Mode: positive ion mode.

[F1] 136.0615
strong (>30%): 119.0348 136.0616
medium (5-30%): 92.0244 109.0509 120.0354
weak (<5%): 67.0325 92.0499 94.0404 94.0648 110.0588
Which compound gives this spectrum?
Level 2: Adenine | C5H5N5 | [M+H]+ | Nc1ncnc2[nH]cnc12. (Organoheterocyclic compounds / Imidazopyrimidines). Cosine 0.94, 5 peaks. RT 19 s.
Fragment ions: 92.0244 C4H2N3+; 94.0404 C4H4N3+; 109.0509 C4H5N4+; 119.0348 C5H3N4+; 136.0616 C5H6N5+ (precursor)

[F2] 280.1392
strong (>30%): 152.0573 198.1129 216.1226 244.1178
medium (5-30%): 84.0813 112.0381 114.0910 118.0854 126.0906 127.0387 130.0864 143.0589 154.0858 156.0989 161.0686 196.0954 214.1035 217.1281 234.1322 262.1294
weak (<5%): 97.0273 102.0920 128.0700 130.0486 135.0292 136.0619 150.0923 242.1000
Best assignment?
C11H22NO7+; most likely C11H21NO7 as [M+H]+. No structure assigned. Likely class: Carboxylic acids and derivatives. Estimated probability 0.97. RT 20 s.
Fragment ions: 84.0813 C5H10N+; 102.0920 C5H12NO+; 114.0910 C6H12NO+; 118.0854 C5H12NO2+; 126.0906 C7H12NO+; 127.0387 C6H7O3+; 128.0700 C6H10NO2+; 130.0864 C6H12NO2+; 135.0292 C4H7O5+; 154.0858 C8H12NO2+; 198.1129 C10H16NO3+; 216.1226 C10H18NO4+; 244.1178 C11H18NO5+
Structure candidates for C11H21NO7 [M+H]+, most likely first: CC(C)C(NCC(=O)C(O)C(O)C(O)CO)C(=O)O, p=22%; N-(1-Deoxy-1-fructosyl)valine, CC(C)C(NCC1(O)OC(CO)C(O)C1O)C(=O)O, p=20%; N-(1-deoxy-fructopyranos-1-yl)-valine betaine, CC(C)C(NCC1(O)OCC(O)C(O)C1O)C(=O)O, p=19%; CC(C)C(NC(C=O)C(O)C(O)C(O)CO)C(=O)O, p=8%; none of these, p=31%

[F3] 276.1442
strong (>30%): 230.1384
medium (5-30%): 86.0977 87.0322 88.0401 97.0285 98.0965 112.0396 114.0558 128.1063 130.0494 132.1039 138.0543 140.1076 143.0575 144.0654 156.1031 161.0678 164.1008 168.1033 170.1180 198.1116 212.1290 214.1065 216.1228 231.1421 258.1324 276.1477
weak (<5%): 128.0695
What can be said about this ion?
The ion is C12H22NO6+. Likely class: Carboxylic acids and derivatives. Estimated probability 1.00. RT 22 s.
Fragment ions: 88.0401 C3H6NO2+; 97.0285 C5H5O2+; 98.0965 C6H12N+; 112.0396 C5H6NO2+; 114.0558 C5H8NO2+; 128.0695 C6H10NO2+; 128.1063 C7H14NO+; 130.0494 C5H8NO3+; 138.0543 C7H8NO2+; 140.1076 C8H14NO+; 144.0654 C6H10NO3+; 170.1180 C9H16NO2+; 198.1116 C10H16NO3+; 214.1065 C10H16NO4+; 216.1228 C10H18NO4+; 230.1384 C11H20NO4+; 258.1324 C12H20NO5+

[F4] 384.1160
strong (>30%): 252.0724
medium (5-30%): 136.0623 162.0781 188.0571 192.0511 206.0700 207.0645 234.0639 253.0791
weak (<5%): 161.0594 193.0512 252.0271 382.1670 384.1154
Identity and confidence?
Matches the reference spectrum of S-N6-succinyladenosine. Formula C14H17N5O8, ion [M+H]+, structure O=C(O)CC(Nc1ncnc2c1ncn2C1OC(CO)C(O)C1O)C(=O)O. Class: Nucleosides, nucleotides, and analogues > Purine nucleosides. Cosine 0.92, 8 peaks. RT 38 s.
Fragment ions: 136.0623 C5H6N5+ protonated adenine; 162.0781 C7H8N5+; 188.0571 C8H6N5O+; 192.0511 C7H6N5O2+; 234.0639 C11H10N2O4+•; 252.0724 C9H10N5O4+ (piece *n1cnc2c(NC(CC(=O)O)C(=O)O)ncnc21); 384.1154 C14H18N5O8+ (precursor)

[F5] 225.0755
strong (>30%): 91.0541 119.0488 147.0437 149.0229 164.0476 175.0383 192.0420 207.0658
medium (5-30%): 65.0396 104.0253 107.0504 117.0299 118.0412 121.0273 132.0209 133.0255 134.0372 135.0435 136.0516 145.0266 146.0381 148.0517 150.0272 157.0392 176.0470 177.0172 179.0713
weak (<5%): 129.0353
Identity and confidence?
Sinapic acid, C11H12O5, [M+H]+, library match (level 2). SMILES COc1cc(C=CC(=O)O)cc(OC)c1O Regioisomers cannot be ruled out by MS2. Belongs to Phenylpropanoids and polyketides / Cinnamic acids and derivatives. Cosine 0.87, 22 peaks. RT 170 s.
Fragment ions: 91.0541 C7H7+ benzyl/tropylium; 118.0412 C8H6O+•; 119.0488 C8H7O+; 121.0273 C7H5O2+; 135.0435 C8H7O2+; 136.0516 C8H8O2+•; 147.0437 C9H7O2+ coumaroyl acylium; 149.0229 C8H5O3+; 164.0476 C9H8O3+•; 175.0383 C10H7O3+; 177.0172 C9H5O4+; 192.0420 C10H8O4+•; 207.0658 C11H11O4+

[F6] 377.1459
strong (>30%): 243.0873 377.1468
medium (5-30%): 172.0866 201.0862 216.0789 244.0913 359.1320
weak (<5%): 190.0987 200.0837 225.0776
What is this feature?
C17H20N4O6, seen as [M+H]+. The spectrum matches Riboflavin, Cc1cc2nc3c(=O)[nH]c(=O)nc-3n(CC(O)C(O)C(O)CO)c2cc1C (MSI level 2). Class: Pteridines and derivatives. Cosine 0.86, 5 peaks. RT 196 s.
Fragment ions: 172.0866 C10H10N3+; 243.0873 C12H11N4O2+ (piece *n1c2nc(=O)[nH]c(=O)c-2nc2cc(C)c(C)cc21); 377.1468 C17H21N4O6+ (precursor)

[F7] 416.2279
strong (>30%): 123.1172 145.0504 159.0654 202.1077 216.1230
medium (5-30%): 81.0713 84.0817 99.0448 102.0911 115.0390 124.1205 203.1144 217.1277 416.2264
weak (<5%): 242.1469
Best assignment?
C20H34NO8+; most likely C20H33NO8 as [M+H]+. No structure assigned. Estimated probability 0.95. RT 206 s.
Fragment ions: 84.0817 C5H10N+; 99.0448 C5H7O2+; 102.0911 C5H12NO+; 115.0390 C5H7O3+; 123.1172 C9H15+; 159.0654 C7H11O4+; 202.1077 C9H16NO4+; 216.1230 C10H18NO4+; 416.2264 C20H34NO8+ (precursor)

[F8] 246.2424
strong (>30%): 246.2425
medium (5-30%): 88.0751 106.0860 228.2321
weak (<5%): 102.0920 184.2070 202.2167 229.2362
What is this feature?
The ion is C14H32NO2+. Likely class: Fatty Acyls. Estimated probability 1.00. RT 303 s.
Fragment ions: 202.2167 C12H28NO+; 228.2321 C14H30NO+; 246.2425 C14H32NO2+ (precursor)

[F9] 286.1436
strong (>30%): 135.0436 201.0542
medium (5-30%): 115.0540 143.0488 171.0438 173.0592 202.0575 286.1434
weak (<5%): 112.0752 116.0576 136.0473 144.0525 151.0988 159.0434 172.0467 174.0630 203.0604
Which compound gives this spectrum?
Neutral formula C17H19NO3 ([M+H]+); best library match Piperine, SMILES O=C(C=CC=Cc1ccc2c(c1)OCO2)N1CCCCC1. Class: Alkaloids and derivatives. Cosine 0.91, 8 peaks. RT 361 s.
Fragment ions: 112.0752 C6H10NO+ (piece *C(=O)N1CCCCC1); 115.0540 C9H7+; 135.0436 C8H7O2+; 143.0488 C10H7O+; 159.0434 C10H7O2+; 171.0438 C11H7O2+; 173.0592 C11H9O2+ (piece *C=CC=Cc1ccc2c(c1)OCO2); 201.0542 C12H9O3+ (piece *C(=O)C=CC=Cc1ccc2c(c1)OCO2); 286.1434 C17H20NO3+ (precursor)

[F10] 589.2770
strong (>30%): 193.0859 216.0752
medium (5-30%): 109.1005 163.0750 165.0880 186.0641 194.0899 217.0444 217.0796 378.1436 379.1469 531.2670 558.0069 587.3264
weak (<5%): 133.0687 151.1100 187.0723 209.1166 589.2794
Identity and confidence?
Unknown. RT 482 s.

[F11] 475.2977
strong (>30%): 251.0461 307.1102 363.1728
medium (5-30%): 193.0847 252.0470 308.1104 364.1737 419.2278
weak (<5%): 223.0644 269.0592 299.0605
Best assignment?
C28H44O4P+; most likely C28H43O4P as [M+H]+. No structure assigned. Likely class: Organic phosphoric acids and derivatives. Estimated probability 0.90. RT 497 s.
Fragment ions: 251.0461 C12H12O4P+; 307.1102 C16H20O4P+; 363.1728 C20H28O4P+
Structure candidates for C28H43O4P [M+H]+, most likely first: bis(2,4-ditert-butylphenyl) hydrogen phosphate, CC(C)(C)c1ccc(OP(=O)(O)Oc2ccc(C(C)(C)C)cc2C(C)(C)C)c(C(C)(C)C)c1, p=30%; bis(2,6-ditert-butylphenyl) hydrogen phosphate, CC(C)(C)c1cccc(C(C)(C)C)c1OP(=O)(O)Oc1c(C(C)(C)C)cccc1C(C)(C)C, p=7%; CC(C)(C)CC(C)(C)c1ccc(OP(=O)(O)Oc2ccc(C(C)(C)CC(C)(C)C)cc2)cc1, p=4%; bis(3,5-ditert-butylphenyl) hydrogen phosphate, CC(C)(C)c1cc(OP(=O)(O)Oc2cc(C(C)(C)C)cc(C(C)(C)C)c2)cc(C(C)(C)C)c1, p=3%; none of these, p=56%

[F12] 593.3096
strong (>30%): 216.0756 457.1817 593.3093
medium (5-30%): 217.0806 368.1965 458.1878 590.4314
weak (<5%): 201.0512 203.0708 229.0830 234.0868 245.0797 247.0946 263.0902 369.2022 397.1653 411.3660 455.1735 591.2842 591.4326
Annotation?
Unknown. RT 508 s.

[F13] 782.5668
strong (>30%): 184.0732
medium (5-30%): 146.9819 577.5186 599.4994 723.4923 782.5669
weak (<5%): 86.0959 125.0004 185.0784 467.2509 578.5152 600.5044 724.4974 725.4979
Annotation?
The ion is C42H82NNaO8P+. Likely class: Glycerophospholipids. Estimated probability 0.97. RT 586 s.
Fragment ions: 146.9819 C2H5NaO4P+; 577.5186 C37H69O4+; 599.4994 C37H68NaO4+; 723.4923 C39H73NaO8P+; 782.5669 C42H82NNaO8P+ (precursor)

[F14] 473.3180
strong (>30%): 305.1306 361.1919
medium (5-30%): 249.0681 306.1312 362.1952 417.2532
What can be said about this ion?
C29H46O3P+; most likely C29H45O3P as [M+H]+. No structure assigned. Likely class: Benzene and substituted derivatives. Estimated probability 0.94. RT 587 s.
Fragment ions: 249.0681 C13H14O3P+; 305.1306 C17H22O3P+; 361.1919 C21H30O3P+; 417.2532 C25H38O3P+
Structure candidates for C29H45O3P [M+H]+, most likely first: CC(C)(C)c1ccc(OP(C)(=O)Oc2ccc(C(C)(C)C)cc2C(C)(C)C)c(C(C)(C)C)c1, p=25%; bis(2,4-ditert-butylphenyl) methyl phosphite, COP(Oc1ccc(C(C)(C)C)cc1C(C)(C)C)Oc1ccc(C(C)(C)C)cc1C(C)(C)C, p=14%; Cc1cc(C(C)(C)C)c(OP(O)Oc2ccc(C(C)(C)C)cc2C(C)(C)C)c(C(C)(C)C)c1, p=11%; none of these, p=50%

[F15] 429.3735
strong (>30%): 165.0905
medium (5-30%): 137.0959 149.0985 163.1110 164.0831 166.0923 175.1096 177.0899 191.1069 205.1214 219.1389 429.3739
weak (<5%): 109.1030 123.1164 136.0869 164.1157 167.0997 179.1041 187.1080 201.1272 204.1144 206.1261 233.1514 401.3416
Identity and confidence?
The ion is C29H49O2+. Likely class: Prenol lipids. Estimated probability 0.98. RT 595 s.
Fragment ions: 137.0959 C9H13O+; 163.1110 C11H15O+; 165.0905 C10H13O2+; 177.0899 C11H13O2+; 191.1069 C12H15O2+; 205.1214 C13H17O2+; 429.3739 C29H49O2+ (precursor)
Structure candidates for C29H48O2 [M+H]+, most likely first: Cc1c(C)c2c(c(C)c1O)CCC(C)(C=CCC(C)CCCC(C)CCCC(C)C)O2, p=26%; none of these, p=74%

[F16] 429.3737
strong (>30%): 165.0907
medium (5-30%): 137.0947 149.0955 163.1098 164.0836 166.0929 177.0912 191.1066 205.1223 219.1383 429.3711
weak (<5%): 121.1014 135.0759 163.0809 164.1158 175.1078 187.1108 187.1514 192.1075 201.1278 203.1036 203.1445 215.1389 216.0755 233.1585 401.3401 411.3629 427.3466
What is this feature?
The ion is C29H49O2+. Likely class: Prenol lipids. Estimated probability 0.99. RT 658 s.
Fragment ions: 149.0955 C10H13O+; 164.0836 C10H12O2+•; 165.0907 C10H13O2+; 177.0912 C11H13O2+; 187.1108 C13H15O+; 191.1066 C12H15O2+; 205.1223 C13H17O2+; 219.1383 C14H19O2+; 429.3711 C29H49O2+ (precursor)
Structure candidates, most likely first: Cc1c(C)c2c(c(C)c1O)C=CC(C)(CCCC(C)CCCC(C)CCCC(C)C)O2 as [M+H]+, p=12%; Tocopherylquinone, CC1=C(C)C(=O)C(CCC(C)(O)CCCC(C)CCCC(C)CCCC(C)C)=C(C)C1=O as [M+H-H2O]+, p=9%; Cc1c(C)c2c(c(C)c1O)CCC(C)(CCCC(C)CCCC(C)CCCC(C)(C)O)O2 as [M+H-H2O]+, p=4%; 13-hydroxy-alpha-tocopherol, Cc1c(C)c2c(c(C)c1O)CCC(C)(CCCC(C)CCCC(C)CCCC(C)CO)O2 as [M+H-H2O]+, p=3%; none of these, p=72%

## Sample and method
Source given for the study: food metagenome
Mass spectrometer: maXis
Setting: solid material, frozen
Extract: ethanol-water (19:1)
Method: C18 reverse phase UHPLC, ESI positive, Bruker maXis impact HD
Material: Nutmeg_dried
Food category: food_source_plant
Title: GFOP - Food - Beverage - Data set 1
Tags: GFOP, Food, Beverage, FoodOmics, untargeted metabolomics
